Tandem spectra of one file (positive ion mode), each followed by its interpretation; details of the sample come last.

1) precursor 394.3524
(89.0596 100) (195.1228 68)[C8H19O5+ loss of C13H29N] (71.0857 63)[C5H11+] (57.0703 54)[C4H9+] (133.0860 47) (85.1012 42)[C6H13+] (377.3261 41)[C21H45O5+ loss of NH3] (177.1121 13) (378.3300 11) (196.1262 8) (81.0699 7)[C6H9+] (107.0703 7)[C4H11O3+] (151.0966 7)[C6H15O4+] (95.0855 6)[C7H11+] (69.0701 6)[C5H9+] (109.1011 5)[C8H13+] (99.1168 4)[C7H15+] (90.0628 4) (83.0856 4)[C6H11+] (58.0737 4) (97.1012 4) (72.0890 4)
Interpretation: Likely formula C21H44O5 ([M+NH4]+, ion C21H48NO5+). Class: Organooxygen compounds. Estimated probability 0.99. RT = 5.4 min.
Possible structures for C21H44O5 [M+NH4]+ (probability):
- 2-[2-[2-(2-tridecoxyethoxy)ethoxy]ethoxy]ethanol, CCCCCCCCCCCCCOCCOCCOCCOCCO (0.30)
- 2-[2-[2-[2-(11-methyldodecoxy)ethoxy]ethoxy]ethoxy]ethanol, CC(C)CCCCCCCCCCOCCOCCOCCOCCO (0.05)
- none of these (0.65)

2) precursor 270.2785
(270.2785 100)[C17H36NO+ precursor] (228.2318 10)[C14H30NO+ loss of C3H6] (57.0703 10)[C4H9+] (71.0857 8)[C5H11+ loss of C12H25NO] (158.1561 6) (229.2356 6) (95.0864 4)[C7H11+ loss of C10H25NO] (102.0922 4)[C5H12NO+ loss of C12H24] (69.0707 4)[C5H9+] (81.0707 3)[C6H9+ loss of C11H27NO] (88.0764 3)[C4H10NO+ loss of C13H26] (83.0861 3)[C6H11+ loss of C11H25NO] (109.1017 2)[C8H13+ loss of C9H23NO] (97.1019 2)[C7H13+ loss of C10H23NO] (55.0550 1)[C4H7+] (116.1079 1)[C6H14NO+ loss of C11H22] (111.1177 1)[C8H15+ loss of C9H21NO] (85.1016 1)[C6H13+ loss of C11H23NO] (123.1175 1)[C9H15+ loss of C8H21NO] (111.0810 1)[C7H11O+ loss of C10H25N] (133.1022 1) (60.0451 1)[C2H6NO+]
Interpretation: Likely formula C17H35NO ([M+H]+, ion C17H36NO+). Estimated probability 0.93. RT = 5.6 min

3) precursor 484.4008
(99.0440 100)[C5H7O2+] (211.1325 74)[C12H19O3+] (193.1223 64)[C12H17O2+] (101.0596 49)[C5H9O2+] (175.1116 49)[C12H15O+] (133.1010 46)[C10H13+] (213.1485 40)[C12H21O3+] (113.0597 35)[C6H9O2+] (195.1377 28)[C12H19O2+] (85.0647 27)[C5H9O+] (153.1274 26)[C10H17O+] (81.0699 24)[C6H9+] (111.0804 23)[C7H11O+] (135.1184 20) (147.1187 19) (95.0866 18)[C7H11+] (119.0867 15) (55.0550 14)[C4H7+] (127.0767 14) (447.3545 14) (83.0497 14)[C5H7O+] (129.0558 14)[C6H9O3+]
Interpretation: Likely formula C28H50O5 ([M+NH4]+, ion C28H54NO5+). Estimated probability 0.94. RT = 5.9 min

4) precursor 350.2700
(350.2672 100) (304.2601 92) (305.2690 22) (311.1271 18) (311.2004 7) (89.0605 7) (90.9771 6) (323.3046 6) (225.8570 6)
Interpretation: No confident match or formula. RT = 6.2 min

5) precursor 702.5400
(89.0596 100)[C4H9O2+] (133.0859 61)[C6H13O3+] (57.0703 40)[C4H9+] (71.0857 39)[C5H11+] (227.1274 38)[C12H19O4+] (125.0961 25) (85.1011 25)[C6H13+] (97.1011 21)[C7H13+] (177.1121 19)[C8H17O4+] (189.1121 18)[C9H17O4+] (83.0855 12)[C6H11+] (87.0441 11)[C4H7O2+] (95.0854 10)[C7H11+] (447.3467 10) (415.2324 10) (81.0699 9)[C6H9+] (69.0701 9)[C5H9+] (107.0854 8)[C8H11+] (117.0923 8) (73.0649 8)[C4H9O+] (109.1011 7)[C8H13+] (67.0545 7)[C5H7+]
Interpretation: Likely formula C35H72O12 ([M+NH4]+, ion C35H76NO12+). Estimated probability 0.91. RT = 5.4 min.
Possible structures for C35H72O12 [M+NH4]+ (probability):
- CCCCCCCCCCCCCOCCOCCOCCOCCOCCOCCOCCOCCOCCOCCOCCO (0.30)
- CC(C)CCCCCCCCCCOCCOCCOCCOCCOCCOCCOCCOCCOCCOCCOCCO (0.08)
- none of these (0.62)

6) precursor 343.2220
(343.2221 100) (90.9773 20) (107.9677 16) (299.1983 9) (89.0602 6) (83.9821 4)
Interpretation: Not annotated. RT = 6.2 min

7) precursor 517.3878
(261.1454 100)[C14H22NaO3+] (517.3867 98)[C30H54NaO5+ precursor] (262.1496 19) (451.3845 8) (235.1322 3) (90.9774 2) (315.1937 2) (206.0538 2) (59.0498 2)
Interpretation: Likely formula C30H54O5 ([M+Na]+, ion C30H54NaO5+). Estimated probability 0.98. RT = 5.9 min

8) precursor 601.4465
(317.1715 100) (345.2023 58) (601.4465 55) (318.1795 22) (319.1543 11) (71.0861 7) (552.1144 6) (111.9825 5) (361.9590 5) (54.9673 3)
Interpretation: Not annotated. RT = 6.0 min

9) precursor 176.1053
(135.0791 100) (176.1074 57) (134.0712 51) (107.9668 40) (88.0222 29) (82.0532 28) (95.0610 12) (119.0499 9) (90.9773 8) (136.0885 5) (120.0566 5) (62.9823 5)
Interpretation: Not annotated. RT = 6.6 min

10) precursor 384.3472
(338.3408 100)[C22H44NO+ loss of CH2O2] (97.1011 39)[C7H13+] (83.0855 34)[C6H11+] (339.3447 30) (69.0701 29)[C5H9+] (321.3144 28)[C22H41O+ loss of CH5NO2] (303.3035 23)[C22H39+ loss of CH7NO3] (95.0854 22)[C7H11+] (57.0703 22)[C4H9+] (81.0699 21)[C6H9+] (111.1168 19)[C8H15+] (71.0857 18)[C5H11+] (135.1167 18)[C10H15+] (149.1324 17)[C11H17+] (109.1012 17)[C8H13+] (121.1012 15)[C9H13+] (114.0912 12)[C6H12NO+] (85.1011 11)[C6H13+] (100.0755 11)[C5H10NO+] (111.0803 10)[C7H11O+] (322.3179 9) (123.1166 9)[C9H15+]
Interpretation: Likely formula C23H45NO3 ([M+H]+, ion C23H46NO3+). Estimated probability 0.95. RT = 5.7 min.
Possible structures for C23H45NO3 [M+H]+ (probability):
- 23-amino-23-oxotricosanoic acid, NC(=O)CCCCCCCCCCCCCCCCCCCCCC(=O)O (0.14)
- none of these (0.86)

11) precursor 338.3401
(338.3408 100)[C22H44NO+ precursor] (83.0855 91)[C6H11+] (97.1010 78)[C7H13+] (69.0701 77)[C5H9+] (95.0854 67)[C7H11+] (57.0703 66)[C4H9+] (81.0699 53)[C6H9+] (71.0857 44)[C5H11+] (135.1169 40)[C10H15+] (109.1011 36)[C8H13+] (111.1167 36)[C8H15+] (321.3141 34)[C22H41O+ loss of NH3] (121.1010 34)[C9H13+] (303.3035 31)[C22H39+ loss of H2O + NH3] (149.1325 28)[C11H17+ loss of C11H27NO] (55.0546 25)[C4H7+] (114.0912 25)[C6H12NO+] (97.0646 25)[C6H9O+] (85.1011 24)[C6H13+] (100.0754 24)[C5H10NO+] (111.0804 22)[C7H11O+] (67.0545 20)[C5H7+]
Interpretation: Composition C22H44NO+; not identified further. Class: Fatty Acyls. Estimated probability 1.00. RT = 5.7 min

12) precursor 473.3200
(361.1923 100)[C21H30O3P+ loss of C8H16] (305.1288 50)[C17H22O3P+ loss of C12H24] (417.2554 36)[C25H38O3P+ loss of C4H8] (362.1946 30) (95.0491 21) (249.0676 21)[C13H14O3P+] (111.0807 17) (153.0909 17) (418.2657 11)[C25H39O3P+•] (57.0707 9)[C4H9+] (306.1366 9) (361.1508 6) (96.0532 4) (135.0820 4) (154.0952 3) (438.9157 3) (265.0197 2)
Interpretation: Likely formula C29H45O3P ([M+H]+, ion C29H46O3P+). Estimated probability 0.91. RT = 5.9 min.
Possible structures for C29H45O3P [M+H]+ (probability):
- CC(C)(C)c1ccc(OP(C)(=O)Oc2ccc(C(C)(C)C)cc2C(C)(C)C)c(C(C)(C)C)c1 (0.25)
- bis(2,4-ditert-butylphenyl) methyl phosphite, COP(Oc1ccc(C(C)(C)C)cc1C(C)(C)C)Oc1ccc(C(C)(C)C)cc1C(C)(C)C (0.14)
- Cc1cc(C(C)(C)C)c(OP(O)Oc2ccc(C(C)(C)C)cc2C(C)(C)C)c(C(C)(C)C)c1 (0.11)
- none of these (0.50)

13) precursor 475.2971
(363.1715 100)[C20H28O4P+ loss of C8H16] (251.0460 89)[C12H12O4P+] (307.1078 74)[C16H20O4P+ loss of C12H24] (364.1748 24) (57.0703 20)[C4H9+] (419.2349 18)[C24H36O4P+ loss of C4H8] (308.1119 16) (252.0492 11) (251.0224 5) (307.0756 4) (347.1819 2)
Interpretation: Likely formula C28H43O4P ([M+H]+, ion C28H44O4P+). Estimated probability 0.90. RT = 6.4 min.
Possible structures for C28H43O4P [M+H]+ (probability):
- bis(2,4-ditert-butylphenyl) hydrogen phosphate, CC(C)(C)c1ccc(OP(=O)(O)Oc2ccc(C(C)(C)C)cc2C(C)(C)C)c(C(C)(C)C)c1 (0.30)
- bis(2,6-ditert-butylphenyl) hydrogen phosphate, CC(C)(C)c1cccc(C(C)(C)C)c1OP(=O)(O)Oc1c(C(C)(C)C)cccc1C(C)(C)C (0.07)
- CC(C)(C)CC(C)(C)c1ccc(OP(=O)(O)Oc2ccc(C(C)(C)CC(C)(C)C)cc2)cc1 (0.04)
- bis(3,5-ditert-butylphenyl) hydrogen phosphate, CC(C)(C)c1cc(OP(=O)(O)Oc2cc(C(C)(C)C)cc(C(C)(C)C)c2)cc(C(C)(C)C)c1 (0.03)
- none of these (0.56)

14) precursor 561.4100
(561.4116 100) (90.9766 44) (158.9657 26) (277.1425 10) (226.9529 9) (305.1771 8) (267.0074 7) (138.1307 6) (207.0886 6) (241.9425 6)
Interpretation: Unknown. RT = 6.1 min

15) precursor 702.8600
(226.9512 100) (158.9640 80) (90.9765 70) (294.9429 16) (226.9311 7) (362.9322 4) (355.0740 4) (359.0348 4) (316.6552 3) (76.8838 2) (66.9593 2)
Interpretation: Not annotated. RT = 6.7 min

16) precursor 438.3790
(89.0596 100) (133.0859 66) (71.0857 53)[C5H11+] (57.0703 53)[C4H9+] (239.1485 37)[C10H23O6+ loss of C13H29N] (85.1011 34)[C6H13+] (421.3520 26)[C23H49O6+ loss of NH3] (177.1121 13) (422.3553 8) (69.0701 6)[C5H9+] (151.0963 5)[C6H15O4+] (240.1522 5) (90.0628 5) (83.0855 4)[C6H11+] (134.0892 4) (99.1167 4)[C7H15+] (97.1011 4)[C7H13+] (195.1226 4)[C8H19O5+] (111.1168 4) (95.0854 3) (113.1323 3) (81.0699 3)
Interpretation: Likely formula C23H48O6 ([M+NH4]+, ion C23H52NO6+). Estimated probability 0.98. RT = 5.4 min.
Possible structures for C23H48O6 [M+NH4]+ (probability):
- 2-[2-[2-[2-(2-tridecoxyethoxy)ethoxy]ethoxy]ethoxy]ethanol, CCCCCCCCCCCCCOCCOCCOCCOCCOCCO (0.30)
- none of these (0.70)

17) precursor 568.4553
(195.1020 100)[C11H15O3+] (167.1065 52)[C10H15O2+] (277.1837 38)[C20H23N+•] (149.0978 31) (153.0927 27) (151.1136 25) (295.1942 24)[C20H25NO+•] (90.9771 18) (125.0970 12) (81.0706 11)[C6H9+] (139.0761 11)[C8H11O2+] (145.1022 11)[C11H13+] (89.0602 10) (177.0924 9) (296.1956 9) (196.1059 9) (213.1139 8) (123.0816 7) (123.1182 7) (259.1710 7)[C17H23O2+] (139.1131 7) (439.9676 7)
Interpretation: Composition C33H62NO6+; not identified further. Estimated probability 0.99. RT = 6.0 min

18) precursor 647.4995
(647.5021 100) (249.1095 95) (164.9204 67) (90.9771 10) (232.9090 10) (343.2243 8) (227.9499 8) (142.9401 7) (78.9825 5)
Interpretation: No confident match or formula. RT = 6.7 min

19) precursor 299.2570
(95.0854 100)[C7H11+] (83.0855 99)[C6H11+] (97.1011 98)[C7H13+] (69.0701 92)[C5H9+] (81.0700 85)[C6H9+] (109.1011 68)[C8H13+ loss of C10H22O3] (57.0703 66)[C4H9+] (71.0857 50)[C5H11+] (245.2259 47)[C18H29+ loss of 3 H2O] (123.1167 46)[C9H15+ loss of C9H20O3] (67.0545 43)[C5H7+] (111.1168 42)[C8H15+ loss of C10H20O3] (133.1012 40)[C10H13+ loss of C8H22O3] (263.2362 40)[C18H31O+ loss of 2 H2O] (55.0547 33)[C4H7+] (121.1012 28)[C9H13+ loss of C9H22O3] (107.0856 27)[C8H11+ loss of C10H24O3] (147.1168 25)[C11H15+ loss of C7H20O3] (161.1327 24)[C12H17+ loss of C6H18O3] (135.1169 23)[C10H15+ loss of C8H20O3] (119.0855 22)[C9H11+ loss of C9H24O3] (149.1329 20)[C11H17+ loss of C7H18O3]
Interpretation: Composition C18H35O3+; not identified further. Estimated probability 1.00. RT = 5.5 min

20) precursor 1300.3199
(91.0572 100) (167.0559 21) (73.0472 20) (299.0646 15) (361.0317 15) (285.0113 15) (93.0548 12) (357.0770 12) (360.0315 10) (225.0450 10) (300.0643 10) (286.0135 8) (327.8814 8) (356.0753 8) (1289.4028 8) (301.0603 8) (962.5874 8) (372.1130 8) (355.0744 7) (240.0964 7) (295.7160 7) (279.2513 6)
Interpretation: Unassigned. RT = 6.4 min

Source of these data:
Species: Homo sapiens
MS platform: Q Exactive
Study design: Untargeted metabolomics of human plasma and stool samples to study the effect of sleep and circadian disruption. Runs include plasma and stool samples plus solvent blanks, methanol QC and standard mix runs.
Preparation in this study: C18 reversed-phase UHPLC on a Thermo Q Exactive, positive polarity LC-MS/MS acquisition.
Material: feces
Method: C18 RP-UHPLC, positive mode, Q Exactive
Project: ONR HumanStudy
Accession: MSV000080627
